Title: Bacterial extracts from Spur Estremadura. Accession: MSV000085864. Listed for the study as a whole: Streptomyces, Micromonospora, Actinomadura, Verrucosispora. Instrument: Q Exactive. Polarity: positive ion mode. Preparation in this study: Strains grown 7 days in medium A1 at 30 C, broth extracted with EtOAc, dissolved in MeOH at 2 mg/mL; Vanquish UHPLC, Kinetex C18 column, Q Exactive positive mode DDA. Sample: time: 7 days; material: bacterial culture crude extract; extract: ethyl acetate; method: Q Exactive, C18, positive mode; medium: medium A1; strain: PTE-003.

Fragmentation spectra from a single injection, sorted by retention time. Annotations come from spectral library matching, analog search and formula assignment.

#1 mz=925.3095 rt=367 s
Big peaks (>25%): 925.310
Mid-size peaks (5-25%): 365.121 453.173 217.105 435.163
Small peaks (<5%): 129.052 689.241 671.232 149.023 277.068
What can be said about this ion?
Likely formula C44H54O20 ([M+Na]+, ion C44H54NaO20+). Likely class: Benzene and substituted derivatives.
Fragment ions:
  129.052 C4H10NaO3+
  149.023 C8H5O3+
  217.105 C8H18NaO5+
  277.068 C12H14NaO6+
  365.121 C16H22NaO8+
  925.310 precursor
Ranked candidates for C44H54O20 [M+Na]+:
  O=C(OCCOCCO)c1ccccc1C(=O)OCCOCCOC(=O)c1ccccc1C(=O)OCCOCCOC(=O)c1ccccc1C(=O)OCCOCCOCCOCCO (in silico) 0.22
  other 0.78

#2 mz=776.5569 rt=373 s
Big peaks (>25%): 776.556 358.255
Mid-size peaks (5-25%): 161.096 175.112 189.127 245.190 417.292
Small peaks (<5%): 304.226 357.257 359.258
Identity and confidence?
No annotation.

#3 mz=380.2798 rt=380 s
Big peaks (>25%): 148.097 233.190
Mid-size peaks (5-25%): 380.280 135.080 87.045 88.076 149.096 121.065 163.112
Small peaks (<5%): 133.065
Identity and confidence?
Ion formula probably C22H38NO4+.
Fragment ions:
  87.045 C4H7O2+
  88.076 C4H10NO+
  121.065 C8H9O+
  135.080 C9H11O+
  148.097 C6H14NO3+
  149.096 C10H13O+
  163.112 C11H15O+
  233.190 C16H25O+ (C6H13NO3 lost)
  380.280 precursor

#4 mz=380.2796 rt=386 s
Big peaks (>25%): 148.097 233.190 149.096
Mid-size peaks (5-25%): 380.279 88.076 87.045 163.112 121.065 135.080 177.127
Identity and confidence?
Ion formula probably C22H38NO4+.
Fragment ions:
  87.045 C4H7O2+
  88.076 C4H10NO+
  121.065 C8H9O+
  135.080 C9H11O+
  148.097 C6H14NO3+
  149.096 C10H13O+
  163.112 C11H15O+
  177.127 C12H17O+
  233.190 C16H25O+ (C6H13NO3 lost)
  380.279 precursor

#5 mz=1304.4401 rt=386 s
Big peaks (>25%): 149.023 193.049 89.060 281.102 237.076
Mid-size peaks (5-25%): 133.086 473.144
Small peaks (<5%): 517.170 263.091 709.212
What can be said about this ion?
Unknown.

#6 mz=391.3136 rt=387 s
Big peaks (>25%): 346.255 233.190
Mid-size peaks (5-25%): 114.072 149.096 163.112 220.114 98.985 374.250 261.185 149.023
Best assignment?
Unknown.

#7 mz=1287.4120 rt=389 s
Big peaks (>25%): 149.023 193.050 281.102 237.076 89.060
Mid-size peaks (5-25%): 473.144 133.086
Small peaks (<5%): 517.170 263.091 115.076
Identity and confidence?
No confident match or formula.

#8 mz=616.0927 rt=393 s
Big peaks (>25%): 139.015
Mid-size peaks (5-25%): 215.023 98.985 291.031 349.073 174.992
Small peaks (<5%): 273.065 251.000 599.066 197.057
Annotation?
Unassigned.

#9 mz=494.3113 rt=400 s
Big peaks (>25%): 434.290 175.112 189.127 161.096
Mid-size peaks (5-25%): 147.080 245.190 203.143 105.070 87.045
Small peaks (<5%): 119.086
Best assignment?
The ion is C27H44NO7+.
Fragment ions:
  87.045 C4H7O2+
  105.070 C8H9+
  119.086 C9H11+
  147.080 C10H11O+
  161.096 C11H13O+
  175.112 C12H15O+
  189.127 C13H17O+
  203.143 C14H19O+
  245.190 C17H25O+
  434.290 C25H40NO5+ (C2H4O2 lost)

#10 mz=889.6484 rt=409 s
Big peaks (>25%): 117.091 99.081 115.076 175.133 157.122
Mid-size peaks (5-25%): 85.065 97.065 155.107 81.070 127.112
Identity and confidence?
The ion is C45H93O16+. Likely class: Organooxygen compounds.
Fragment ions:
  81.070 C6H9+
  85.065 C5H9O+
  97.065 C6H9O+
  99.081 C6H11O+
  115.076 C6H11O2+
  117.091 C6H13O2+
  127.112 C8H15O+
  155.107 C9H15O2+
  157.122 C9H17O2+
  175.133 C9H19O3+

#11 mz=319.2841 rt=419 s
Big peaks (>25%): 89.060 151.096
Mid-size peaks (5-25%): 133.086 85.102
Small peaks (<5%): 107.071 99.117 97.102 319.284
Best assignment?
Neutral formula C18H38O4 ([M+H]+); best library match Triethylene Glycol Monododecyl Ether, SMILES C(O)COCCOCCOCCCCCCCCCCCC. Chain, branch and double-bond positions are not determined.
Fragment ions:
  85.102 C6H13+
  97.102 C7H13+
  99.117 C7H15+
  107.071 C4H11O3+
  151.096 C6H15O4+ (C12H24 lost)
  319.284 precursor

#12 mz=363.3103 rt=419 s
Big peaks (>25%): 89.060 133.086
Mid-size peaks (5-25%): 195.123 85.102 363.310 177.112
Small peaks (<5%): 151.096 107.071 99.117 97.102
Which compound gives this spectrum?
The ion is C20H43O5+. Likely class: Organooxygen compounds.
Fragment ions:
  85.102 C6H13+
  107.071 C4H11O3+
  151.096 C6H15O4+
  195.123 C8H19O5+ (C12H24 lost)
  363.310 precursor

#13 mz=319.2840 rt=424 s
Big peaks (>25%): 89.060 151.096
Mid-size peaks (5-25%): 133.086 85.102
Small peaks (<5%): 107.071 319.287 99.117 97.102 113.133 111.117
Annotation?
C18H38O4, seen as [M+H]+. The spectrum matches Triethylene Glycol Monododecyl Ether, CCCCCCCCCCCCOCCOCCOCCO (MSI level 2). Chain, branch and double-bond positions are not determined.
Fragment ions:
  85.102 C6H13+
  97.102 C7H13+
  99.117 C7H15+
  107.071 C4H11O3+
  111.117 C8H15+
  113.133 C8H17+
  151.096 C6H15O4+ (C12H24 lost)
  319.287 precursor

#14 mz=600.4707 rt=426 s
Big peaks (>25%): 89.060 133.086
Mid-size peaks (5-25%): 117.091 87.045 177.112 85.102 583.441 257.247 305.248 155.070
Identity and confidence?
The ion is C30H66NO10+. Likely class: Organooxygen compounds.
Fragment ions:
  85.102 C6H13+
  87.045 C4H7O2+
  89.060 C4H9O2+
  117.091 C6H13O2+
  133.086 C6H13O3+
  155.070 C8H11O3+
  177.112 C8H17O4+
  257.247 C16H33O2+
  305.248 C20H33O2+
  583.441 C30H63O10+ (NH3 lost)

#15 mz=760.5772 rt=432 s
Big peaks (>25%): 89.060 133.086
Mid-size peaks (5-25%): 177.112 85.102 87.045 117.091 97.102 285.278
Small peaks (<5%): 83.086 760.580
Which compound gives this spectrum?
Likely formula C38H78O13 ([M+NH4]+, ion C38H82NO13+). Likely class: Organooxygen compounds.
Fragment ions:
  83.086 C6H11+
  85.102 C6H13+
  87.045 C4H7O2+
  89.060 C4H9O2+
  97.102 C7H13+
  117.091 C6H13O2+
  133.086 C6H13O3+
  177.112 C8H17O4+
  285.278 C18H37O2+
  760.580 precursor
Ranked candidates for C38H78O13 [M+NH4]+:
  CCCCCCCCCCCCCCOCCOCCOCCOCCOCCOCCOCCOCCOCCOCCOCCOCCO 0.30
  other 0.70

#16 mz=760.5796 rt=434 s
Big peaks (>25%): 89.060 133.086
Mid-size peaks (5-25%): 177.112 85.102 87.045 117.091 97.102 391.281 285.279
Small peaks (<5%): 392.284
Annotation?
Likely formula C38H78O13 ([M+NH4]+, ion C38H82NO13+). Likely class: Organooxygen compounds.
Fragment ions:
  85.102 C6H13+
  87.045 C4H7O2+
  89.060 C4H9O2+
  97.102 C7H13+
  117.091 C6H13O2+
  133.086 C6H13O3+
  177.112 C8H17O4+
  285.279 C18H37O2+
Ranked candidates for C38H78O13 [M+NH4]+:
  CCCCCCCCCCCCCCOCCOCCOCCOCCOCCOCCOCCOCCOCCOCCOCCOCCO 0.30
  other 0.70

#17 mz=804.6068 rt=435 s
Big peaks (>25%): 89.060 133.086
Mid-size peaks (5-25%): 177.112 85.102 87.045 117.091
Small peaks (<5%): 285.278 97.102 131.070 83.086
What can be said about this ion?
Likely formula C40H82O14 ([M+NH4]+, ion C40H86NO14+). Likely class: Organooxygen compounds.
Fragment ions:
  85.102 C6H13+
  87.045 C4H7O2+
  89.060 C4H9O2+
  97.102 C7H13+
  117.091 C6H13O2+
  131.070 C6H11O3+
  133.086 C6H13O3+
  177.112 C8H17O4+
  285.278 C18H37O2+
Ranked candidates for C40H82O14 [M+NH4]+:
  CCCCCCCCCCCCCCOCCOCCOCCOCCOCCOCCOCCOCCOCCOCCOCCOCCOCCO 0.49
  other 0.51

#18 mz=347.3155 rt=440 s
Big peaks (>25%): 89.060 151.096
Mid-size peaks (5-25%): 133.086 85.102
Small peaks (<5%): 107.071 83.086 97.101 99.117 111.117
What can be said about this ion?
The ion is C20H43O4+. Likely class: Organooxygen compounds.
Fragment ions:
  85.102 C6H13+
  107.071 C4H11O3+
  151.096 C6H15O4+ (C14H28 lost)

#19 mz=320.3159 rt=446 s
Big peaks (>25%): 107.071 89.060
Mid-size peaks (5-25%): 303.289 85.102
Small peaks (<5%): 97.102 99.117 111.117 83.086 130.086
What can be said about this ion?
Likely formula C18H38O3 ([M+NH4]+, ion C18H42NO3+).
Fragment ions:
  85.102 C6H13+
  107.071 C4H11O3+
  303.289 C18H39O3+ (NH3 lost)
Ranked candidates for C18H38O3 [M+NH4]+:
  2-(2-tetradecoxyethoxy)ethanol, CCCCCCCCCCCCCCOCCOCCO 0.25
  CC(C)CCCCCCCCCCCOCCOCCO (in silico) 0.04
  other 0.71

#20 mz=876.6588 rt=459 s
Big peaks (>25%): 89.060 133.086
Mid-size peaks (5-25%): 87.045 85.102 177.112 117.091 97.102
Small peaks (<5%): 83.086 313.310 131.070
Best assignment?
Likely formula C44H90O15 ([M+NH4]+, ion C44H94NO15+). Likely class: Organooxygen compounds.
Fragment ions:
  83.086 C6H11+
  85.102 C6H13+
  87.045 C4H7O2+
  89.060 C4H9O2+
  97.102 C7H13+
  117.091 C6H13O2+
  131.070 C6H11O3+
  133.086 C6H13O3+
  177.112 C8H17O4+
  313.310 C20H41O2+
Ranked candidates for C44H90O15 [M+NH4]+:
  CCCCCCCCCCCCCCCCOCCOCCOCCOCCOCCOCCOCCOCCOCCOCCOCCOCCOCCOCCO 0.43
  other 0.57

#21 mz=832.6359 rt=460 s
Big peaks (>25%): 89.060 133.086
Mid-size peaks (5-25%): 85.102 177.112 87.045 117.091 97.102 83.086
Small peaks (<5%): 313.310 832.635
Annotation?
Likely formula C42H86O14 ([M+NH4]+, ion C42H90NO14+). Likely class: Organooxygen compounds.
Fragment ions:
  83.086 C6H11+
  85.102 C6H13+
  87.045 C4H7O2+
  89.060 C4H9O2+
  97.102 C7H13+
  117.091 C6H13O2+
  133.086 C6H13O3+
  177.112 C8H17O4+
  313.310 C20H41O2+
  832.635 precursor
Ranked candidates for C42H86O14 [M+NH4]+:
  CCCCCCCCCCCCCCCCOCCOCCOCCOCCOCCOCCOCCOCCOCCOCCOCCOCCOCCO 0.30
  other 0.70

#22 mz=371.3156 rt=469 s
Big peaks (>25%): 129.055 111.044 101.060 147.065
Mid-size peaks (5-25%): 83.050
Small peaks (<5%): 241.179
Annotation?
Neutral formula C22H42O4 ([M+H]+); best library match Di(2-ethylhexyl) adipate, SMILES CCC(CCCC)COC(=O)CCCCC(=O)OCC(CC)CCCC. Compound class: Fatty Acyls.
Fragment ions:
  83.050 C5H7O+
  101.060 C5H9O2+
  111.044 C6H7O2+
  129.055 C6H9O3+
  147.065 C6H11O4+
  241.179 C14H25O3+ (*C(=O)CCCCC(=O)OCC(CC)CCCC)

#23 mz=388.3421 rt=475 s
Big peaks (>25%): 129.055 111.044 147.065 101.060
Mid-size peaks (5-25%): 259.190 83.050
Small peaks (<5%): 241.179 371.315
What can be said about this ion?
The ion is C22H46NO4+. Likely class: Fatty Acyls.
Fragment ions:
  83.050 C5H7O+
  101.060 C5H9O2+
  111.044 C6H7O2+
  129.055 C6H9O3+
  147.065 C6H11O4+
  259.190 C14H27O4+ (C8H19N lost)

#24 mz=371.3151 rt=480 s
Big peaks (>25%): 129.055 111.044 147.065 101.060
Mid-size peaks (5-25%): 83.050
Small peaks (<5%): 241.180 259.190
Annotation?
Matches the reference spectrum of Di(2-ethylhexyl) adipate. Formula C22H42O4, ion [M+H]+, structure O(CC(CC)CCCC)C(=O)CCCCC(=O)OCC(CC)CCCC. Belongs to Lipids and lipid-like molecules > Fatty Acyls.
Fragment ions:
  83.050 C5H7O+
  101.060 C5H9O2+
  111.044 C6H7O2+
  129.055 C6H9O3+
  147.065 C6H11O4+
  241.180 C14H25O3+ (*C(=O)CCCCC(=O)OCC(CC)CCCC)
  259.190 C14H27O4+ (*OC(=O)CCCCC(=O)OCC(CC)CCCC)

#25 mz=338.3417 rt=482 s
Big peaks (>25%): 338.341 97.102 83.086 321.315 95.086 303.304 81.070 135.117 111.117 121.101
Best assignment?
The ion is C22H44NO+. Likely class: Fatty Acyls.
Fragment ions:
  81.070 C6H9+
  83.086 C6H11+
  95.086 C7H11+
  97.102 C7H13+
  111.117 C8H15+
  121.101 C9H13+
  135.117 C10H15+
  303.304 C22H39+ (H2O + NH3 lost)
  321.315 C22H41O+ (NH3 lost)
  338.341 precursor

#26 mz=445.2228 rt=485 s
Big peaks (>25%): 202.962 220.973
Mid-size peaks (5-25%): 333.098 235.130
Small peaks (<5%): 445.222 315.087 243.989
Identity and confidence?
Docusate, CCCCC(CC)COC(=O)CC(C(=O)OCC(CC)CCCC)S(=O)(=O)O; C20H38O7S, [M+Na]+. No standard was run. Likely class: Fatty Acyls.
Fragment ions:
  202.962 C4H4NaO6S+
  220.973 C4H6NaO7S+
  235.130 C12H20NaO3+
  333.098 C12H22NaO7S+ (C8H16 lost)
  445.222 precursor
Ranked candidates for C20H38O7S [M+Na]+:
  Docusate, CCCCC(CC)COC(=O)CC(C(=O)OCC(CC)CCCC)S(=O)(=O)O 0.90
  other 0.10

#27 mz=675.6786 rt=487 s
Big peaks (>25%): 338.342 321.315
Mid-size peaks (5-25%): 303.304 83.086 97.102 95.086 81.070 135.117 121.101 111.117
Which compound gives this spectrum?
The ion is C44H87N2O2+. Likely class: Fatty Acyls.
Fragment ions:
  81.070 C6H9+
  83.086 C6H11+
  95.086 C7H11+
  97.102 C7H13+
  111.117 C8H15+
  121.101 C9H13+
  135.117 C10H15+
  303.304 C22H39+
  321.315 C22H41O+
  338.342 C22H44NO+

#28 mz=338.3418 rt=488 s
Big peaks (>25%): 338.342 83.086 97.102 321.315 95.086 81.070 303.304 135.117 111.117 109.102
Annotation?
The ion is C22H44NO+. Likely class: Fatty Acyls.
Fragment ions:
  81.070 C6H9+
  83.086 C6H11+
  95.086 C7H11+
  97.102 C7H13+
  109.102 C8H13+
  111.117 C8H15+
  135.117 C10H15+
  303.304 C22H39+ (H2O + NH3 lost)
  321.315 C22H41O+ (NH3 lost)
  338.342 precursor

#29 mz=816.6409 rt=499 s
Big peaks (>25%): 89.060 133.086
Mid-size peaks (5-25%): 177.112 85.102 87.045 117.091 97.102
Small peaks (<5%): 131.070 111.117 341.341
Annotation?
Likely formula C42H86O13 ([M+NH4]+, ion C42H90NO13+). Likely class: Organooxygen compounds.
Fragment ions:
  85.102 C6H13+
  87.045 C4H7O2+
  89.060 C4H9O2+
  97.102 C7H13+
  117.091 C6H13O2+
  131.070 C6H11O3+
  133.086 C6H13O3+
  177.112 C8H17O4+
Ranked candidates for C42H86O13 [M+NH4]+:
  CCCCCCCCCCCCCCCCCCOCCOCCOCCOCCOCCOCCOCCOCCOCCOCCOCCOCCO 0.30
  other 0.70

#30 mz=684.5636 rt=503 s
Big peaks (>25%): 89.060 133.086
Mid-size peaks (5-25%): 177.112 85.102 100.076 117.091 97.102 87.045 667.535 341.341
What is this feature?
The ion is C36H78NO10+. Likely class: Organooxygen compounds.
Fragment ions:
  85.102 C6H13+
  87.045 C4H7O2+
  97.102 C7H13+
  117.091 C6H13O2+
  341.341 C22H45O2+
  667.535 C36H75O10+ (NH3 lost)

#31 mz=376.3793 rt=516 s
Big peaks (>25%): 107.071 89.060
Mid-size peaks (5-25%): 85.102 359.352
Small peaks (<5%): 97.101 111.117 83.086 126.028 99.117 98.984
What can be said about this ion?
Likely formula C22H46O3 ([M+NH4]+, ion C22H50NO3+).
Fragment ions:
  85.102 C6H13+
  107.071 C4H11O3+
  359.352 C22H47O3+ (NH3 lost)
Ranked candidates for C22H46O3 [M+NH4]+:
  2-(2-octadecoxyethoxy)ethanol, CCCCCCCCCCCCCCCCCCOCCOCCO 0.42
  2-[2-(16-methylheptadecoxy)ethoxy]ethanol, CC(C)CCCCCCCCCCCCCCCOCCOCCO 0.16
  other 0.42

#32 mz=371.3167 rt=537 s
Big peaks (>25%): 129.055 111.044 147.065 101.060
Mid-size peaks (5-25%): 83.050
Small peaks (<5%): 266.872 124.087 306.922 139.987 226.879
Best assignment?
Likely formula C22H42O4 ([M+H]+, ion C22H43O4+). Likely class: Fatty Acyls.
Fragment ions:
  83.050 C5H7O+
  101.060 C5H9O2+
  111.044 C6H7O2+
  129.055 C6H9O3+
  147.065 C6H11O4+
Ranked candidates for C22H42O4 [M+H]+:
  Di(2-ethylhexyl) adipate, CCCCC(CC)COC(=O)CCCCC(=O)OCC(CC)CCCC 0.30
  bis(2,2,4-trimethylpentyl) hexanedioate, CC(C)CC(C)(C)COC(=O)CCCCC(=O)OCC(C)(C)CC(C)C 0.05
  Dioctyl adipate, CCCCCCCCOC(=O)CCCCC(=O)OCCCCCCCC 0.04
  other 0.61
